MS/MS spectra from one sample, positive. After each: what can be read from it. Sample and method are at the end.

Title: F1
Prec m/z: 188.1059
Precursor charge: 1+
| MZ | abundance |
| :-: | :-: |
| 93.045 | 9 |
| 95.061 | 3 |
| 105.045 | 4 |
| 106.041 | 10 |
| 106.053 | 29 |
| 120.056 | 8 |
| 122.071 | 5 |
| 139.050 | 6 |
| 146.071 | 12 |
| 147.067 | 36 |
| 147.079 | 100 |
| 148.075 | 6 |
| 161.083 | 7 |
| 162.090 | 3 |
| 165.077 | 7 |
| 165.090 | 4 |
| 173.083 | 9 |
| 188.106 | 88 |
Composition C10H15NNaO+; not identified further. This ion alone may not settle the call. Estimated probability 0.94. tR 0.8 min.
Assigned peaks: 188.106: precursor; 148.075: C7H11NNaO+ (loss of C3H4); 147.079: C8H12NaO+ (loss of C2H3N); 106.041: C7H6O+•

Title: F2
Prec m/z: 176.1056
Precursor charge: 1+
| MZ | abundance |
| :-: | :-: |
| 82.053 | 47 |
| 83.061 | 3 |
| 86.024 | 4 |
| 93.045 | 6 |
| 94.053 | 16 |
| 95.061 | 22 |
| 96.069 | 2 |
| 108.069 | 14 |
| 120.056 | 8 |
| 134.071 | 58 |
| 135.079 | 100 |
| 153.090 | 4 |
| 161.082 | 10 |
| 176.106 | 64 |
Composition C9H15NNaO+; not identified further. This ion alone may not settle the call. Estimated probability 0.93. tR 7.0 min.
Assigned peaks: 176.106: precursor; 135.079: C7H12NaO+ (loss of C2H3N)

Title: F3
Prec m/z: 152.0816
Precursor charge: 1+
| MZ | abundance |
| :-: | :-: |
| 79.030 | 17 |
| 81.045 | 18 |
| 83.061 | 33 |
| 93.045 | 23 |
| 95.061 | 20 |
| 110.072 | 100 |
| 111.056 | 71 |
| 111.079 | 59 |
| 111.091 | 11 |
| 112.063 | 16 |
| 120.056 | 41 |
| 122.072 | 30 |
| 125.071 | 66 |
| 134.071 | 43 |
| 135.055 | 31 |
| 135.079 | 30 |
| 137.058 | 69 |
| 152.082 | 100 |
Composition C7H10N3O+; not identified further. Estimated probability 0.91. tR 0.8 min.
Assigned peaks: 152.082: precursor; 137.058: C6H7N3O+•; 135.079: C7H9N3+•; 135.055: C7H7N2O+ (loss of NH3); 125.071: C6H9N2O+ (loss of HCN); 111.056: C5H7N2O+ (loss of C2H3N); 110.072: C5H8N3+ (loss of C2H2O); 95.061: C5H7N2+ (loss of C2H3NO); 93.045: C5H5N2+ (loss of C2H5NO); 83.061: C4H7N2+ (loss of C3H3NO); 81.045: C4H5N2+ (loss of C3H5NO); 79.030: C4H3N2+ (loss of C3H7NO)

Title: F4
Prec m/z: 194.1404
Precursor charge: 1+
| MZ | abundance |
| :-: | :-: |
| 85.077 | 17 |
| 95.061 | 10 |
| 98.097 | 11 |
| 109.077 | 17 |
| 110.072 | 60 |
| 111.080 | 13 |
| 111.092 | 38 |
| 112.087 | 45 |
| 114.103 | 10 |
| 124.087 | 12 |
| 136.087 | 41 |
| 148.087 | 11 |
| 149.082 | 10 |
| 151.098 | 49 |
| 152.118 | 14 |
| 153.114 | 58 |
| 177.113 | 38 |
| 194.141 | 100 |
Composition C9H16N5+; not identified further. Estimated probability 1.00. tR 9.5 min.
Assigned peaks: 194.141: precursor; 153.114: C7H13N4+ (loss of C2H3N); 152.118: C8H14N3+ (loss of CH2N2); 151.098: C7H11N4+ (loss of C2H5N); 149.082: C7H9N4+ (loss of C2H7N); 148.087: C8H10N3+ (loss of CH6N2); 114.103: C5H12N3+ (loss of C4H4N2); 112.087: C5H10N3+ (loss of C4H6N2); 111.092: C6H11N2+ (loss of C3H5N3); 110.072: C5H8N3+ (loss of C4H8N2); 109.077: C6H9N2+ (loss of C3H7N3); 98.097: C6H12N+ (loss of C3H4N4); 95.061: C5H7N2+ (loss of C4H9N3); 85.077: C4H9N2+

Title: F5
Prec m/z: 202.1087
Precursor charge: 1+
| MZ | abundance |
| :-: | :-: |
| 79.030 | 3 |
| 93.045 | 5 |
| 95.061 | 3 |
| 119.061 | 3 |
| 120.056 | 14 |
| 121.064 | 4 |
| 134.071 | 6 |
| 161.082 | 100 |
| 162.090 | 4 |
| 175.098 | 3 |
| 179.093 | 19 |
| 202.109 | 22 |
Formula only (level 4): ion C9H16NO4+; adduct uncertain. tR 9.7 min.
Assigned peaks: 202.109: precursor; 161.082: C7H13O4+ (loss of C2H3N)

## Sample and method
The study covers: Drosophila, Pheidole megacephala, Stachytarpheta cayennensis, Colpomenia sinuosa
Acquired on: Q Exactive
Preparation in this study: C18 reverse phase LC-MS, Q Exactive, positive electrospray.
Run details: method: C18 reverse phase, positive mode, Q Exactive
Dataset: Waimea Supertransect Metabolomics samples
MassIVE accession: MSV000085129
